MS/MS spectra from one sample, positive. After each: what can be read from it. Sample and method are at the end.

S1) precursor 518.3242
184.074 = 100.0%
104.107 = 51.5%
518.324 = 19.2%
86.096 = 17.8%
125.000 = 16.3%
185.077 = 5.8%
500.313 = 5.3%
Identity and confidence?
LPC 18:3, C26H48NO7P, [M+H]+; lysophosphatidylcholine by its class-specific fragments. Elutes at 16.8 min.

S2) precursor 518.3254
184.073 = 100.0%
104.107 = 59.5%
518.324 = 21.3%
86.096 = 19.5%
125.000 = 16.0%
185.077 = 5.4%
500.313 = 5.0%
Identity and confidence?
[M+H]+ of LPC 18:3, C26H48NO7P (rule-based lipid annotation). Elutes at 16.9 min.

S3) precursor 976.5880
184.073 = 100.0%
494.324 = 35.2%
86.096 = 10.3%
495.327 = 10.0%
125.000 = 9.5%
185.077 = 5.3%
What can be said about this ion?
Not annotated. Elutes at 16.9 min.

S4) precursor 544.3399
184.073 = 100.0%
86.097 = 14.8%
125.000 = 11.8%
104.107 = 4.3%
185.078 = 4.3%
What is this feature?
lysophosphatidylcholine; LPC 20:4; C28H50NO7P; [M+H]+. The chain is known only by its carbons and double bonds. Elutes at 17.2 min.

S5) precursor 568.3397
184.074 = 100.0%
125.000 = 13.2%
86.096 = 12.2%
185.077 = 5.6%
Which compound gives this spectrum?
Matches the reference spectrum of LPC 22:6: C30H50NO7P, ion [M+H]+. The chain is known only by its carbons and double bonds. (lysophosphatidylcholine). Elutes at 17.3 min.

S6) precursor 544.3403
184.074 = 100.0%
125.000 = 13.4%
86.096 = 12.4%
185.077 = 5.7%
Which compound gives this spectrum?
Lipid: LPC 20:4 (C28H50NO7P, [M+H]+). The chain is known only by its carbons and double bonds. Elutes at 17.4 min.

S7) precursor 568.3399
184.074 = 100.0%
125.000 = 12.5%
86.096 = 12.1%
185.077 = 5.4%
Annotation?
Lipid LPC 22:6 (C30H50NO7P, [M+H]+), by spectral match. Double-bond position and branching are not determined. Class: lysophosphatidylcholine. Elutes at 17.4 min.

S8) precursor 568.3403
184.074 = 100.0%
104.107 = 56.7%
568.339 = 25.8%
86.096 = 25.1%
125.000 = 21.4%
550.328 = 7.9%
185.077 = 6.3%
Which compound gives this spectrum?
Level 3: LPC 22:6 | C30H50NO7P | [M+H]+. Elutes at 17.7 min.

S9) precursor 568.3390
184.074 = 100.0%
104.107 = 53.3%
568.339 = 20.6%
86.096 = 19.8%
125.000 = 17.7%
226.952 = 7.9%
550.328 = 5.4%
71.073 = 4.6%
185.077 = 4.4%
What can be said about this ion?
Lipid: LPC 22:6 (C30H50NO7P, [M+H]+). Double-bond position and branching are not determined. Elutes at 17.8 min.

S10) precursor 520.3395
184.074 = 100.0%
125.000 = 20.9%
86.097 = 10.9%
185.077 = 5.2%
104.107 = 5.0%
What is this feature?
LPC 18:2, C26H50NO7P, [M+H]+; lysophosphatidylcholine by its class-specific fragments. The chain is known only by its carbons and double bonds. Elutes at 17.8 min.

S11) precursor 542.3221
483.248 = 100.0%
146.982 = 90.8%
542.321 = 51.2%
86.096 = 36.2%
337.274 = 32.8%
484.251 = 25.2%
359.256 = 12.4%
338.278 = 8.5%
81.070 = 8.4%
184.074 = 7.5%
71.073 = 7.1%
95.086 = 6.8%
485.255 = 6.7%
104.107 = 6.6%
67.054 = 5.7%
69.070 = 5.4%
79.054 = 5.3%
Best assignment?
Ion C26H50NNaO7P+, likely [M+Na]+ of C26H50NO7P; structure open. Likely class: Glycerophospholipids. Estimated probability 0.96. Elutes at 17.9 min.

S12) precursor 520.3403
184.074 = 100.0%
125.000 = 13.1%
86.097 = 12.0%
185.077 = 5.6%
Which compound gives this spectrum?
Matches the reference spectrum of LPC 18:2: C26H50NO7P, ion [M+H]+. The chain is known only by its carbons and double bonds. Elutes at 17.9 min.

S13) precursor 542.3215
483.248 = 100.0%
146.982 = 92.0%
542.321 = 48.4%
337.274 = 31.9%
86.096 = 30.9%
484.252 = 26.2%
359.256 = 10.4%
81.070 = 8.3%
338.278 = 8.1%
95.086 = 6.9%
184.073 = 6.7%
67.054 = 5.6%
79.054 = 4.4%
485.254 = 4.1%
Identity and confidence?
Ion C26H50NNaO7P+, likely [M+Na]+ of C26H50NO7P; structure open. Likely class: Glycerophospholipids. Estimated probability 0.96. Elutes at 18.0 min.

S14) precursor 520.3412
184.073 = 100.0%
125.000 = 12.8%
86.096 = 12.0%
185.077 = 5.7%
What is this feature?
[M+H]+ of LPC 18:2, C26H50NO7P; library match, given at the level the spectrum supports. Class: lysophosphatidylcholine. Elutes at 18.0 min.

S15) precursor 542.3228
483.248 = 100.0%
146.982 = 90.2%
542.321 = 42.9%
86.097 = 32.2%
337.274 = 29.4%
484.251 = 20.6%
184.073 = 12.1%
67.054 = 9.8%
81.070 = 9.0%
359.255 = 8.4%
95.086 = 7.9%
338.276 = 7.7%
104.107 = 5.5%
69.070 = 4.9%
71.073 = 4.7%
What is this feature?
Ion C26H50NNaO7P+, likely [M+Na]+ of C26H50NO7P; structure open. Likely class: Glycerophospholipids. Estimated probability 0.96. Elutes at 18.0 min.

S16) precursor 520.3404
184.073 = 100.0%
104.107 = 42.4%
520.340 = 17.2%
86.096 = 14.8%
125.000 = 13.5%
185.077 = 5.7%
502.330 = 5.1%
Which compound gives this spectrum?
Level 3: LPC 18:2 | C26H50NO7P | [M+H]+. Elutes at 18.7 min.

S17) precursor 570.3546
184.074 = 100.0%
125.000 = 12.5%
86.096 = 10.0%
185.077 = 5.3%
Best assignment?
[M+H]+ of LPC 22:5, C30H52NO7P (rule-based lipid annotation). Double-bond position and branching are not determined. Elutes at 18.8 min.

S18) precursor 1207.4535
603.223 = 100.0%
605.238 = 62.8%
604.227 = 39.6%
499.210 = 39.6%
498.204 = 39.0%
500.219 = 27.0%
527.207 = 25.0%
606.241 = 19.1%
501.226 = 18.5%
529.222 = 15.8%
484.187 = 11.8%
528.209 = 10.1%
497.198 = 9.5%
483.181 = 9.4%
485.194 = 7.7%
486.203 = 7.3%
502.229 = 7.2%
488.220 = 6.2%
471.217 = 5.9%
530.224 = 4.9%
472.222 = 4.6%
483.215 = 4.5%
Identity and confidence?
Not annotated. Elutes at 19.0 min.

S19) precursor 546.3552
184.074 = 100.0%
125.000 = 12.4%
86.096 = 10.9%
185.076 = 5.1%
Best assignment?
Ion formula C28H53NO7P+; adduct and structure open. Likely class: Glycerophospholipids. Estimated probability 0.99. Elutes at 19.4 min.

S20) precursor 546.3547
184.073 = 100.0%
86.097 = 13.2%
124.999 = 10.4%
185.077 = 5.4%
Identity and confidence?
Ion formula C28H53NO7P+; adduct and structure open. Estimated probability 0.99. Elutes at 19.4 min.

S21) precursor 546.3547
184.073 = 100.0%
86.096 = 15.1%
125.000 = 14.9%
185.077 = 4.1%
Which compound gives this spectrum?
Level 3: LPC 20:3 | C28H52NO7P | [M+H]+. Elutes at 19.7 min.

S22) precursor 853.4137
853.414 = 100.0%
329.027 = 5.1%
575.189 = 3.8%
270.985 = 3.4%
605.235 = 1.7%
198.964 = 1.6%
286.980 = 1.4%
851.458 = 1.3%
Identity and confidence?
No confident match or formula. Elutes at 20.1 min.

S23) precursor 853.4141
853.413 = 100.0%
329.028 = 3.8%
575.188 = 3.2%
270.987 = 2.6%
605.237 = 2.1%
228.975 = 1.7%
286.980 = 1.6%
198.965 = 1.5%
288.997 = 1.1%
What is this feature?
Not annotated. Elutes at 20.2 min.

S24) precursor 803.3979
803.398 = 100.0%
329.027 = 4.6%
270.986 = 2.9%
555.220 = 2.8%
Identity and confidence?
Ion formula C44H60NaO12+; adduct and structure open. Estimated probability 0.91. Elutes at 20.5 min.

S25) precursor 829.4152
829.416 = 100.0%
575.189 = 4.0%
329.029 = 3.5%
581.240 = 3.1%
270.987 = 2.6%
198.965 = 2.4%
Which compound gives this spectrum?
Unknown. Elutes at 20.7 min.

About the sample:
Organism or sample type: Pseudo-nitzschia multistriata
Mass spectrometer: Bruker Daltonics maXis series
Preparation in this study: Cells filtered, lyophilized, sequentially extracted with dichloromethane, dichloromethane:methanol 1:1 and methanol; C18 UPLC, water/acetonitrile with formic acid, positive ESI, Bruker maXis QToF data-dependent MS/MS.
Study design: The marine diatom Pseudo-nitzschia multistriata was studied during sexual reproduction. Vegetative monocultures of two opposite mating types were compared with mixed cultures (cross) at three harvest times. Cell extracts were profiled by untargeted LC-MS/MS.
Medium: artificial sea water
Material: cell pellet endo-metabolites
Project: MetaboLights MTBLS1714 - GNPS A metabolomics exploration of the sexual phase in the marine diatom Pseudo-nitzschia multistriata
Keywords: GNPS Metabolomics MetaboLights
Accession: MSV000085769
